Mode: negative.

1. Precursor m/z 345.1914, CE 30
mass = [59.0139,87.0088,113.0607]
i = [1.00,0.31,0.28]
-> The ion is C17H29O7-. Retention 29.9 min.
Assigned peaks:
  59.0139 C2H3O2-
  87.0088 C3H3O3-
  113.0607 C6H9O2-

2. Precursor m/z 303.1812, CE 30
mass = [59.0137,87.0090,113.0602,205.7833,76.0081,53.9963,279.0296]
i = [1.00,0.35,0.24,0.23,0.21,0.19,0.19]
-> The ion is C15H27O6-. Retention 29.9 min.
Assigned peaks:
  59.0137 C2H3O2-
  87.0090 C3H3O3-
  113.0602 C6H9O2- (C9H18O4 lost)

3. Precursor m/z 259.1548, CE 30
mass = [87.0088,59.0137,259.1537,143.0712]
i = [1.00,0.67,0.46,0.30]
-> The ion is C13H23O5-. Retention 29.9 min.
Assigned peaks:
  59.0137 C2H3O2-
  87.0088 C3H3O3- (C10H20O2 lost)
  143.0712 C7H11O3- (C6H12O2 lost)
  259.1537 precursor

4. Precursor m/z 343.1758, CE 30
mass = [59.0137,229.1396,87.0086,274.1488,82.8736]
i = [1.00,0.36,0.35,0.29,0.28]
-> The ion is C17H27O7-. Retention 29.9 min.
Assigned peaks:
  59.0137 C2H3O2-
  87.0086 C3H3O3-

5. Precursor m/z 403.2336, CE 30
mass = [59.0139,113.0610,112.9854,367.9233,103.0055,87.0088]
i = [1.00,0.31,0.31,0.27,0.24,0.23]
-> The ion is C20H35O8-. Retention 29.9 min.
Assigned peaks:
  59.0139 C2H3O2-
  87.0088 C3H3O3-
  113.0610 C6H9O2-

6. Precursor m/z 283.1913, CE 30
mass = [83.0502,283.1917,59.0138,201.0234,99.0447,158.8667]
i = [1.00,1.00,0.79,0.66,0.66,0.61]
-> The ion is C16H27O4-. Retention 29.9 min.
Assigned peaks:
  59.0138 C2H3O2-
  83.0502 C5H7O-
  99.0447 C5H7O2- (C11H20O2 lost)
  283.1917 precursor

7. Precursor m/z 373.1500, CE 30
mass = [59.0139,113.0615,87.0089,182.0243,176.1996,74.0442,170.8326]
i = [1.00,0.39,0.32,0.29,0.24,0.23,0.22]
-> The ion is C17H25O9-. Retention 29.9 min.
Assigned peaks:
  59.0139 C2H3O2-
  87.0089 C3H3O3-
  113.0615 C6H9O2-

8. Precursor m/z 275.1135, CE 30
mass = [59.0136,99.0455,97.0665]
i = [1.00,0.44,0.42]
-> The ion is C12H19O7-. Retention 29.9 min.
Assigned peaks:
  59.0136 C2H3O2-
  97.0665 C6H9O- (C6H10O6 lost)
  99.0455 C5H7O2- (C7H12O5 lost)

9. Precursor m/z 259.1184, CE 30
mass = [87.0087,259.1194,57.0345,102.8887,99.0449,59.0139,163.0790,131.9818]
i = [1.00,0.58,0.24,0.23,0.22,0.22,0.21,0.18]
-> The ion is C12H19O6-. Retention 29.9 min.
Assigned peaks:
  57.0345 C3H5O-
  59.0139 C2H3O2-
  87.0087 C3H3O3- (C9H16O3 lost)
  99.0449 C5H7O2- (C7H12O4 lost)
  259.1194 precursor

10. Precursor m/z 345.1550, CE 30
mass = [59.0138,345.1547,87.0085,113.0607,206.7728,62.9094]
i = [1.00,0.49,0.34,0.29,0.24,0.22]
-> The ion is C16H25O8-. Retention 29.9 min.
Assigned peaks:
  59.0138 C2H3O2-
  87.0085 C3H3O3-
  113.0607 C6H9O2-
  345.1547 precursor

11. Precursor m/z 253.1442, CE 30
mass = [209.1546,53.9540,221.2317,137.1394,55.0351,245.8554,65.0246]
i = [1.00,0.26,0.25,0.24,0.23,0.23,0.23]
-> C14H21O4-; most likely C14H22O4 as [M-H]-. No structure assigned. Retention 29.9 min.
Structure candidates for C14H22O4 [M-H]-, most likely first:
  C=C1C(=O)OC(CCCCCCCC)C1C(=O)O: 26%
  4-methyl-2-octyl-5-oxo-2H-furan-3-carboxylic acid, CCCCCCCCC1OC(=O)C(C)=C1C(=O)O: 4%
  none of these: 70%
Assigned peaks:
  65.0246 CH5O3- (C13H16O lost)
  209.1546 C13H21O2- (CO2 lost)

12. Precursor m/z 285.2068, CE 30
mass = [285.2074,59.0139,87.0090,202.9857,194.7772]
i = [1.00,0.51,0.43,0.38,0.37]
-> The ion is C16H29O4-. Retention 29.9 min.
Assigned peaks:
  59.0139 C2H3O2-
  87.0090 C3H3O3- (C13H26O lost)
  285.2074 precursor

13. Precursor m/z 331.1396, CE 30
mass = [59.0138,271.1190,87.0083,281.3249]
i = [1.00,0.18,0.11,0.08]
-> The ion is C15H23O8-. Retention 29.9 min.
Assigned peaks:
  59.0138 C2H3O2-
  87.0083 C3H3O3-
  271.1190 C13H19O6- (C2H4O2 lost)

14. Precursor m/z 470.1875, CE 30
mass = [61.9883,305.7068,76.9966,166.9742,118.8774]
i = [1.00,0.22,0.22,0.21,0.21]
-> Not annotated. Retention 29.9 min.

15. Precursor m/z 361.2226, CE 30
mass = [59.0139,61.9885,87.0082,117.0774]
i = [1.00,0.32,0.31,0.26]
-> The ion is C18H33O7-. Retention 29.9 min.
Assigned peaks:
  59.0139 C2H3O2-
  87.0082 C3H3O3-

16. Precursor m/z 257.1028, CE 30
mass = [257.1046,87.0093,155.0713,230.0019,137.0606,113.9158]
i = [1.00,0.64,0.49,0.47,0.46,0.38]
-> The ion is C12H17O6-. Retention 29.9 min.
Assigned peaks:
  87.0093 C3H3O3- (C9H14O3 lost)
  137.0606 C8H9O2- (C4H8O4 lost)
  155.0713 C8H11O3- (C4H6O3 lost)
  257.1046 precursor

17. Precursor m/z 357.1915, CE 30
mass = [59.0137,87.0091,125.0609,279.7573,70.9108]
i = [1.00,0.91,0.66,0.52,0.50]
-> The ion is C18H29O7-. Retention 29.9 min.
Assigned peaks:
  59.0137 C2H3O2-
  87.0091 C3H3O3-
  125.0609 C7H9O2-

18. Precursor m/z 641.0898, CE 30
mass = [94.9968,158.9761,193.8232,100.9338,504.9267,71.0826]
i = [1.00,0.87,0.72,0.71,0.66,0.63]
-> Unassigned. Retention 29.9 min.

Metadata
Sample origin: Caenorhabditis elegans
MS platform: Thermo Orbitrap ID-X Tribrid
Preparation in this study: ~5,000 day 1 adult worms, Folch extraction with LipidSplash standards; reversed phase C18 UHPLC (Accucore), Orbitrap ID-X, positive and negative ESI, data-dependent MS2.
Material: whole worms (day 1 adults)
Medium: NGM plates with OP50, 51 mM NaCl
Time: day 1 adult
Genotype: osm-8(dr170) mutant
Method: negative mode lipidomics, C18
Project: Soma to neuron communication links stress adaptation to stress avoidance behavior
